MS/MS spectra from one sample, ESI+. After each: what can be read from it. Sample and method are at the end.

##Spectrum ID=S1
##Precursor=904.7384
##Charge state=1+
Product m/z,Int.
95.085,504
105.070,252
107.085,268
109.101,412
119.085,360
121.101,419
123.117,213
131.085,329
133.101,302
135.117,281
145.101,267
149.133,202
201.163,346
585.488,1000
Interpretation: Tentative composition C58H98NO6+. Observed at 19.9 min. CE 30.
Peaks: m/z 585.488 C38H65O4+ | m/z 201.163 C15H21+ | m/z 149.133 C11H17+ | m/z 145.101 C11H13+ | m/z 135.117 C10H15+ | m/z 133.101 C10H13+ | m/z 131.085 C10H11+ | m/z 123.117 C9H15+ | m/z 121.101 C9H13+ | m/z 119.085 C9H11+ | m/z 109.101 C8H13+ | m/z 107.085 C8H11+ | m/z 105.070 C8H9+ | m/z 95.085 C7H11+

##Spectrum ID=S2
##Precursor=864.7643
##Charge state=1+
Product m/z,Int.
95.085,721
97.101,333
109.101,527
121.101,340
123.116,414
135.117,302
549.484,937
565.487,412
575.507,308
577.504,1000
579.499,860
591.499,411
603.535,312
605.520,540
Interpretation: Composition C53H102NO7+; not identified further. Likely class: Glycerolipids. (p = 0.94). Observed at 19.9 min. CE 30.
Peaks: m/z 603.535 C39H71O4+ | m/z 579.499 C36H67O5+ | m/z 577.504 C36H67NO4+• | m/z 135.117 C10H15+ | m/z 123.116 C9H15+ | m/z 121.101 C9H13+ | m/z 109.101 C8H13+ | m/z 97.101 C7H13+ | m/z 95.085 C7H11+

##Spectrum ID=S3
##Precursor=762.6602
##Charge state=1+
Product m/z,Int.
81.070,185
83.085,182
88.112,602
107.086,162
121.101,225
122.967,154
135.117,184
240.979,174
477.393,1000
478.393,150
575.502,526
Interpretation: Composition C47H88NO6+; not identified further. Likely class: Glycerolipids. (p = 0.94). Observed at 20.0 min. CE 30.
Peaks: m/z 575.502 C37H67O4+ | m/z 477.393 C30H53O4+ | m/z 135.117 C10H15+ | m/z 121.101 C9H13+ | m/z 107.086 C8H11+ | m/z 83.085 C6H11+ | m/z 81.070 C6H9+

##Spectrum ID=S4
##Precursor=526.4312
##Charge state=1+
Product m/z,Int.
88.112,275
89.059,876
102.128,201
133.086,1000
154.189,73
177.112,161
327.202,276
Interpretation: Composition C27H60NO8+; not identified further. Likely class: Organooxygen compounds. (p = 0.99). Observed at 20.0 min. CE 30.

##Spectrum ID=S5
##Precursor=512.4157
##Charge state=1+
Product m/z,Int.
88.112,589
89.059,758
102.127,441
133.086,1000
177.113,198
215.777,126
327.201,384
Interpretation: Composition C26H58NO8+; not identified further. Likely class: Organooxygen compounds. (p = 0.99). Observed at 20.0 min. CE 30.
Peaks: m/z 327.201 C14H31O8+ | m/z 133.086 C6H13O3+ | m/z 89.059 C4H9O2+

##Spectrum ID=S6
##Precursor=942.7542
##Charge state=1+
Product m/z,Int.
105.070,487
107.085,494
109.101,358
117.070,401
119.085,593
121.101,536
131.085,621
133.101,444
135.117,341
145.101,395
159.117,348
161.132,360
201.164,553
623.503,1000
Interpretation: Composition C61H100NO6+; not identified further. Likely class: Glycerolipids. (p = 1.00). Observed at 20.0 min. CE 30.
Peaks: m/z 623.503 C41H67O4+ | m/z 201.164 C15H21+ | m/z 161.132 C12H17+ | m/z 159.117 C12H15+ | m/z 145.101 C11H13+ | m/z 135.117 C10H15+ | m/z 133.101 C10H13+ | m/z 131.085 C10H11+ | m/z 121.101 C9H13+ | m/z 119.085 C9H11+ | m/z 117.070 C9H9+ | m/z 109.101 C8H13+ | m/z 107.085 C8H11+ | m/z 105.070 C8H9+

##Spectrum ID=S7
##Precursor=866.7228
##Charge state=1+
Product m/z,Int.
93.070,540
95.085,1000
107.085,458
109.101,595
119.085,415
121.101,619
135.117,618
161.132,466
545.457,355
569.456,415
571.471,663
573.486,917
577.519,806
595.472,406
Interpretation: Composition C55H96NO6+; not identified further. Likely class: Glycerolipids. (p = 1.00). Observed at 20.0 min. CE 30.
Peaks: m/z 595.472 C39H63O4+ | m/z 577.519 C37H69O4+ | m/z 573.486 C37H65O4+ | m/z 571.471 C37H63O4+ | m/z 569.456 C37H61O4+ | m/z 545.457 C35H61O4+ | m/z 161.132 C12H17+ | m/z 135.117 C10H15+ | m/z 121.101 C9H13+ | m/z 119.085 C9H11+ | m/z 109.101 C8H13+ | m/z 107.085 C8H11+ | m/z 95.085 C7H11+ | m/z 93.070 C7H9+

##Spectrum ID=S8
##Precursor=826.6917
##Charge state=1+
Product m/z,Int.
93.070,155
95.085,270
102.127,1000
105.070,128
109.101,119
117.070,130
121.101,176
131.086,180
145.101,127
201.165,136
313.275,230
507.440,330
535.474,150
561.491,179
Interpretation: Composition C52H92NO6+; not identified further. Likely class: Glycerolipids. (p = 0.98). Observed at 20.0 min. CE 30.
Peaks: m/z 535.474 C37H61NO+• | m/z 507.440 C32H59O4+ | m/z 145.101 C11H13+ | m/z 131.086 C10H11+ | m/z 121.101 C9H13+ | m/z 117.070 C9H9+ | m/z 109.101 C8H13+ | m/z 105.070 C8H9+ | m/z 95.085 C7H11+ | m/z 93.070 C7H9+

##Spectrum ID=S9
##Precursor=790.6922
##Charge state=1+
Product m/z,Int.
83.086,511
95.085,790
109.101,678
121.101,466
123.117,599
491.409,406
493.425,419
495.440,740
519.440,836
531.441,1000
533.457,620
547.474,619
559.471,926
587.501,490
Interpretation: Composition C49H92NO6+; not identified further. Likely class: Glycerolipids. (p = 1.00). Observed at 20.0 min. CE 30.
Peaks: m/z 587.501 C38H67O4+ | m/z 559.471 C36H63O4+ | m/z 531.441 C34H59O4+ | m/z 519.440 C33H59O4+ | m/z 495.440 C31H59O4+ | m/z 493.425 C31H57O4+ | m/z 491.409 C31H55O4+ | m/z 123.117 C9H15+ | m/z 121.101 C9H13+ | m/z 109.101 C8H13+ | m/z 95.085 C7H11+ | m/z 83.086 C6H11+

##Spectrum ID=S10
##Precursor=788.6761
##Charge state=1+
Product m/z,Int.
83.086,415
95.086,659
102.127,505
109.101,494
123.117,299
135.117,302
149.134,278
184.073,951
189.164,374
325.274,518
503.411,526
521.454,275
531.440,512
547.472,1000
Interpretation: Formula only (level 4): ion C49H90NO6+; adduct uncertain. Observed at 20.0 min. CE 30.
Peaks: m/z 547.472 C35H63O4+ | m/z 531.440 C34H59O4+ | m/z 521.454 C33H61O4+ | m/z 325.274 C20H37O3+ | m/z 189.164 C14H21+ | m/z 184.073 C9H12O4+• | m/z 135.117 C10H15+ | m/z 123.117 C9H15+ | m/z 109.101 C8H13+ | m/z 102.127 C6H16N+ | m/z 95.086 C7H11+ | m/z 83.086 C6H11+

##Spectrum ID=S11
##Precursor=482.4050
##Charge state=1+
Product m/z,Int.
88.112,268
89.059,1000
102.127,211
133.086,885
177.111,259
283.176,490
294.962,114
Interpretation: Composition C25H56NO7+; not identified further. Likely class: Organooxygen compounds. (p = 0.98). Observed at 20.0 min. CE 30.

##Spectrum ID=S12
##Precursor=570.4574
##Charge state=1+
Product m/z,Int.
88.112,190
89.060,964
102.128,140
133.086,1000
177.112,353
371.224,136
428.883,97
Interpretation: C29H64NO9+; most likely C29H60O9 as [M+NH4]+. No structure assigned. Likely class: Organooxygen compounds. (p = 0.94). Observed at 20.0 min. CE 30.
Chance of each structure for C29H60O9 [M+NH4]+: CCCCCCCCCCCC(C)OCCOCCOCCOCCOCCOCCOCCOCCO: 26% | CCCCCCCCCCCCCOCCOCCOCCOCCOCCOCCOCCOCCO: 14% | CCCCCCCCCCC(CC)OCCOCCOCCOCCOCCOCCOCCOCCO (in silico): 4% | CCCCCCC(CCCCCC)OCCOCCOCCOCCOCCOCCOCCOCCO (in silico): 3% | something else: 53%
Peaks: m/z 177.112 C8H17O4+ | m/z 133.086 C6H13O3+ | m/z 89.060 C4H9O2+

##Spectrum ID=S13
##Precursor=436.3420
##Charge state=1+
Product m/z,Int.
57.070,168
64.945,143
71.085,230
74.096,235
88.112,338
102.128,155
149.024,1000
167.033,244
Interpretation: Composition C26H46NO4+; not identified further. Likely class: Benzene and substituted derivatives. (p = 1.00). Observed at 20.0 min. CE 30.
Peaks: m/z 167.033 C8H7O4+ | m/z 149.024 C8H5O3+ | m/z 71.085 C5H11+ | m/z 57.070 C4H9+

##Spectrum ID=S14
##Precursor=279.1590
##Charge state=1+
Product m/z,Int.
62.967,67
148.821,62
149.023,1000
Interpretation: Composition C16H23O4+; not identified further. Likely class: Benzene and substituted derivatives. (p = 0.95). Observed at 20.0 min. CE 30.
Chance of each structure for C16H22O4 [M+H]+: Dibutyl phthalate, CCCCOC(=O)c1ccccc1C(=O)OCCCC: 26% | Diisobutyl phthalate, CC(C)COC(=O)c1ccccc1C(=O)OCC(C)C: 6% | Octyl hydrogen phthalate, CCCCCCCCOC(=O)c1ccccc1C(=O)O: 5% | something else: 63%
Peaks: m/z 149.023 C8H5O3+

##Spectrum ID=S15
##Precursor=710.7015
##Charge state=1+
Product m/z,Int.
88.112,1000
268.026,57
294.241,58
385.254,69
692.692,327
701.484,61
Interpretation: Tentative composition C45H92NO4+. (p = 0.81). Observed at 20.0 min. CE 30.
Peaks: m/z 692.692 C45H90NO3+ loss of H2O | m/z 88.112 C5H14N+

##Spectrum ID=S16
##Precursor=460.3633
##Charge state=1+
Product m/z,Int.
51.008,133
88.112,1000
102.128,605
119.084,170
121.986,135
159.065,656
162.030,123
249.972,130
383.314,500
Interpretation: Composition C25H50NO6+; not identified further. (p = 0.96). Observed at 20.0 min. CE 30.
Peaks: m/z 383.314 C23H43O4+ loss of C2H7NO2 | m/z 159.065 C7H11O4+ | m/z 119.084 C9H11+ | m/z 51.008 H3O3+

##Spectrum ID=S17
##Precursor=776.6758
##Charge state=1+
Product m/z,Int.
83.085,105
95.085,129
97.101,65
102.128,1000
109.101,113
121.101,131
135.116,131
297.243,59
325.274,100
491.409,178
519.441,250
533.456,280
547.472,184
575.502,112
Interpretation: Composition C48H90NO6+; not identified further. Likely class: Glycerolipids. (p = 1.00). Observed at 20.0 min. CE 30.
Peaks: m/z 575.502 C37H67O4+ | m/z 547.472 C35H63O4+ | m/z 533.456 C34H61O4+ | m/z 519.441 C33H59O4+ | m/z 491.409 C31H55O4+ | m/z 325.274 C20H37O3+ | m/z 297.243 C18H33O3+ | m/z 135.116 C10H15+ | m/z 121.101 C9H13+ | m/z 109.101 C8H13+ | m/z 97.101 C7H13+ | m/z 95.085 C7H11+ | m/z 83.085 C6H11+

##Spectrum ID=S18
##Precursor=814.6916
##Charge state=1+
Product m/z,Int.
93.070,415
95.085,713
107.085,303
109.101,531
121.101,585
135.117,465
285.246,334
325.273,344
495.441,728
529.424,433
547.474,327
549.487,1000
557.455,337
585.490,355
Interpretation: C51H92NO6+; most likely C51H88O6 as [M+NH4]+. No structure assigned. Likely class: Glycerolipids. (p = 0.95). Observed at 20.0 min. CE 30.
Peaks: m/z 557.455 C36H61O4+ | m/z 549.487 C35H65O4+ | m/z 529.424 C34H57O4+ | m/z 495.441 C31H59O4+ | m/z 325.273 C20H37O3+ | m/z 135.117 C10H15+ | m/z 121.101 C9H13+ | m/z 109.101 C8H13+ | m/z 107.085 C8H11+ | m/z 95.085 C7H11+ | m/z 93.070 C7H9+

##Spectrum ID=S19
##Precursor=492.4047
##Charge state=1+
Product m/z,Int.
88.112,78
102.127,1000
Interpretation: Tentative composition C30H54NO4+. (p = 0.65). Observed at 20.0 min. CE 30.
Peaks: m/z 102.127 C6H16N+ | m/z 88.112 C5H14N+

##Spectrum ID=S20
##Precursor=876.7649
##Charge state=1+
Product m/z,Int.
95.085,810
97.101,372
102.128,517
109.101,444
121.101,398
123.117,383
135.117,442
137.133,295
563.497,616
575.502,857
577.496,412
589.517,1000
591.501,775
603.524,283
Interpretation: Composition C54H102NO7+; not identified further. Likely class: Glycerolipids. (p = 0.94). Observed at 20.0 min. CE 30.
Peaks: m/z 589.517 C38H69O4+ | m/z 575.502 C37H67O4+ | m/z 137.133 C10H17+ | m/z 135.117 C10H15+ | m/z 123.117 C9H15+ | m/z 121.101 C9H13+ | m/z 109.101 C8H13+ | m/z 97.101 C7H13+ | m/z 95.085 C7H11+

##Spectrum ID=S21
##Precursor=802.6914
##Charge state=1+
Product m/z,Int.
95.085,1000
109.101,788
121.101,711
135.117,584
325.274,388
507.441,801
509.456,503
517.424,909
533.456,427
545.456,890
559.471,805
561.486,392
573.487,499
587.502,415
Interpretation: Lipid: TG 47:4 (C50H88O6, [M+NH4]+). Sum composition; the individual chains are not resolved. Observed at 20.0 min. CE 30.
Peaks: m/z 587.502 C38H67O4+ | m/z 573.487 C37H65O4+ | m/z 561.486 C36H65O4+ | m/z 559.471 C36H63O4+ | m/z 545.456 C35H61O4+ | m/z 533.456 C34H61O4+ | m/z 517.424 C33H57O4+ | m/z 509.456 C32H61O4+ | m/z 507.441 C32H59O4+ | m/z 325.274 C20H37O3+ | m/z 135.117 C10H15+ | m/z 121.101 C9H13+ | m/z 109.101 C8H13+ | m/z 95.085 C7H11+

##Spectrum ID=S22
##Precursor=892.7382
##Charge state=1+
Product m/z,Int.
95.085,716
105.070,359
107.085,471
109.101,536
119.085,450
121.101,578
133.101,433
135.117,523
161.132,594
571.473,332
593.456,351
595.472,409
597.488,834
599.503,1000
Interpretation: Composition C57H98NO6+; not identified further. Likely class: Glycerolipids. (p = 1.00). Observed at 20.0 min. CE 30.
Peaks: m/z 599.503 C39H67O4+ | m/z 597.488 C39H65O4+ | m/z 595.472 C39H63O4+ | m/z 593.456 C39H61O4+ | m/z 571.473 C40H61NO+• | m/z 161.132 C12H17+ | m/z 135.117 C10H15+ | m/z 133.101 C10H13+ | m/z 121.101 C9H13+ | m/z 119.085 C9H11+ | m/z 109.101 C8H13+ | m/z 107.085 C8H11+ | m/z 105.070 C8H9+ | m/z 95.085 C7H11+

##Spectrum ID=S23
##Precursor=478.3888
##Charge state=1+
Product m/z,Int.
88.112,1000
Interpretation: Composition C29H52NO4+; not identified further. (p = 0.97). Observed at 20.0 min. CE 30.
Peaks: m/z 88.112 C5H14N+

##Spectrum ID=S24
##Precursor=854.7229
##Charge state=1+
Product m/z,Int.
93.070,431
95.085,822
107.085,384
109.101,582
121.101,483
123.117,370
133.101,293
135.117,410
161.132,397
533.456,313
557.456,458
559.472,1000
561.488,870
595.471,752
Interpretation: triacylglycerol; TG 51:6; C54H92O6; [M+NH4]+. Observed at 20.0 min. CE 30.
Peaks: m/z 595.471 C39H63O4+ | m/z 561.488 C36H65O4+ | m/z 559.472 C36H63O4+ | m/z 557.456 C36H61O4+ | m/z 533.456 C34H61O4+ | m/z 161.132 C12H17+ | m/z 135.117 C10H15+ | m/z 133.101 C10H13+ | m/z 123.117 C9H15+ | m/z 121.101 C9H13+ | m/z 109.101 C8H13+ | m/z 107.085 C8H11+ | m/z 95.085 C7H11+ | m/z 93.070 C7H9+

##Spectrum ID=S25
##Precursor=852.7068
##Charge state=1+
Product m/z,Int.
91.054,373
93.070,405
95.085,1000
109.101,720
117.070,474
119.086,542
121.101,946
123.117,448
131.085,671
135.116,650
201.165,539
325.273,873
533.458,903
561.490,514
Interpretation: Composition C54H94NO6+; not identified further. Likely class: Glycerolipids. (p = 0.99). Observed at 20.0 min. CE 30.
Peaks: m/z 561.490 C39H63NO+• | m/z 533.458 C37H59NO+• | m/z 325.273 C20H37O3+ | m/z 135.116 C10H15+ | m/z 131.085 C10H11+ | m/z 123.117 C9H15+ | m/z 121.101 C9H13+ | m/z 119.086 C9H11+ | m/z 117.070 C9H9+ | m/z 109.101 C8H13+ | m/z 95.085 C7H11+ | m/z 93.070 C7H9+ | m/z 91.054 C7H7+

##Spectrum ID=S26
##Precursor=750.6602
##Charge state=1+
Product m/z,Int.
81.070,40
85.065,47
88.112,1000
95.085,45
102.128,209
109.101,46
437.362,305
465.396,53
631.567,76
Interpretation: Composition C46H88NO6+; not identified further. Likely class: Glycerolipids. (p = 0.97). Observed at 20.1 min. CE 30.
Peaks: m/z 437.362 C27H49O4+ | m/z 109.101 C8H13+ | m/z 95.085 C7H11+ | m/z 85.065 C5H9O+ | m/z 81.070 C6H9+

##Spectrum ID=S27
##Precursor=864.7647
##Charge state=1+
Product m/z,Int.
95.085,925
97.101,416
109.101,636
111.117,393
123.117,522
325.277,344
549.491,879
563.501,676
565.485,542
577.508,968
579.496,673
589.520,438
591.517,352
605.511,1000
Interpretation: Composition C53H102NO7+; not identified further. Likely class: Glycerolipids. (p = 0.94). Observed at 20.1 min. CE 30.
Peaks: m/z 605.511 C38H69O5+ | m/z 591.517 C34H71O7+ | m/z 589.520 C38H69O4+ | m/z 579.496 C36H67O5+ | m/z 563.501 C36H67O4+ | m/z 123.117 C9H15+ | m/z 111.117 C8H15+ | m/z 109.101 C8H13+ | m/z 97.101 C7H13+ | m/z 95.085 C7H11+

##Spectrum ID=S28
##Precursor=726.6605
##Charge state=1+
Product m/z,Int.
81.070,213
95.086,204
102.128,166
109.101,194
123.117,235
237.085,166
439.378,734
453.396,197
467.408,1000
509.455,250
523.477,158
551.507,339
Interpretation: Composition C44H88NO6+; not identified further. Likely class: Glycerolipids. (p = 1.00). Observed at 20.1 min. CE 30.
Peaks: m/z 509.455 C32H61O4+ | m/z 467.408 C29H55O4+ | m/z 439.378 C27H51O4+ | m/z 123.117 C9H15+ | m/z 109.101 C8H13+ | m/z 95.086 C7H11+ | m/z 81.070 C6H9+

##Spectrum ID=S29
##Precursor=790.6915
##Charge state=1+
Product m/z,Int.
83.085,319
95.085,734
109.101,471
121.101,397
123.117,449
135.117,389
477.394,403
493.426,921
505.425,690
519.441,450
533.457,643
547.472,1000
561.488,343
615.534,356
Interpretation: triacylglycerol; TG 46:3; C49H88O6; [M+NH4]+. Observed at 20.1 min. CE 30.
Peaks: m/z 615.534 C40H71O4+ | m/z 561.488 C36H65O4+ | m/z 547.472 C35H63O4+ | m/z 533.457 C34H61O4+ | m/z 519.441 C33H59O4+ | m/z 505.425 C32H57O4+ | m/z 493.426 C31H57O4+ | m/z 477.394 C30H53O4+ | m/z 135.117 C10H15+ | m/z 123.117 C9H15+ | m/z 121.101 C9H13+ | m/z 109.101 C8H13+ | m/z 95.085 C7H11+ | m/z 83.085 C6H11+

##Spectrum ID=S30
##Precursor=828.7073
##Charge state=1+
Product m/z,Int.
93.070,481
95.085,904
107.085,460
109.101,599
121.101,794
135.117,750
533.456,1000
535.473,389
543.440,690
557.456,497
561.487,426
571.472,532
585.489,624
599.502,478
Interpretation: Composition C52H94NO6+; not identified further. Likely class: Glycerolipids. (p = 1.00). Observed at 20.1 min. CE 30.
Peaks: m/z 599.502 C39H67O4+ | m/z 571.472 C37H63O4+ | m/z 561.487 C36H65O4+ | m/z 557.456 C36H61O4+ | m/z 543.440 C35H59O4+ | m/z 535.473 C37H61NO+• | m/z 533.456 C34H61O4+ | m/z 135.117 C10H15+ | m/z 121.101 C9H13+ | m/z 109.101 C8H13+ | m/z 107.085 C8H11+ | m/z 95.085 C7H11+ | m/z 93.070 C7H9+

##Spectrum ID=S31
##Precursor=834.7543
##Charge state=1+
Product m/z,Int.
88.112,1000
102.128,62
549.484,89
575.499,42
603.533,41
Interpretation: Composition C52H100NO6+; not identified further. Likely class: Glycerolipids. (p = 0.99). Observed at 20.1 min. CE 30.
Peaks: m/z 603.533 C39H71O4+

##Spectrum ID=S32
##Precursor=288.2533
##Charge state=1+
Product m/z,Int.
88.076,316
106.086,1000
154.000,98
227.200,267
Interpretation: [M+H]+ of C16H33NO3: Lauryl diethanolamide, CCCCCCCCCCCC(=O)N(CCO)CCO, or an isomer much like it. Likely class: Fatty Acyls. (p = 0.99). Observed at 20.1 min. CE 30.
Chance of each structure for C16H33NO3 [M+H]+: Lauryl diethanolamide, CCCCCCCCCCCC(=O)N(CCO)CCO: 16% | something else: 84%
Peaks: m/z 227.200 C14H27O2+ loss of C2H7NO | m/z 106.086 C4H12NO2+ | m/z 88.076 C4H10NO+

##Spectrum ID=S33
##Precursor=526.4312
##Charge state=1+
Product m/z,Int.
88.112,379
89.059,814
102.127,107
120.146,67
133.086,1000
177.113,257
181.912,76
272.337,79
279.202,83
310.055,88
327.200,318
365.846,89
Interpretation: Composition C27H60NO8+; not identified further. Likely class: Organooxygen compounds. (p = 0.94). Observed at 20.1 min. CE 30.
Peaks: m/z 327.200 C14H31O8+

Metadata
Source: Caenorhabditis elegans
Acquired on: Thermo Orbitrap ID-X Tribrid
This injection: method: positive mode lipidomics, C18; material: whole worms (day 1 adults); genotype: wild type; medium: NGM plates with OP50, 51 mM NaCl; time: day 1 adult; chromatography: Reversed phase; Thermo Accucore Vanquish C18+ UHPLC (100 x 2.1mm, 1.5um)
Dataset: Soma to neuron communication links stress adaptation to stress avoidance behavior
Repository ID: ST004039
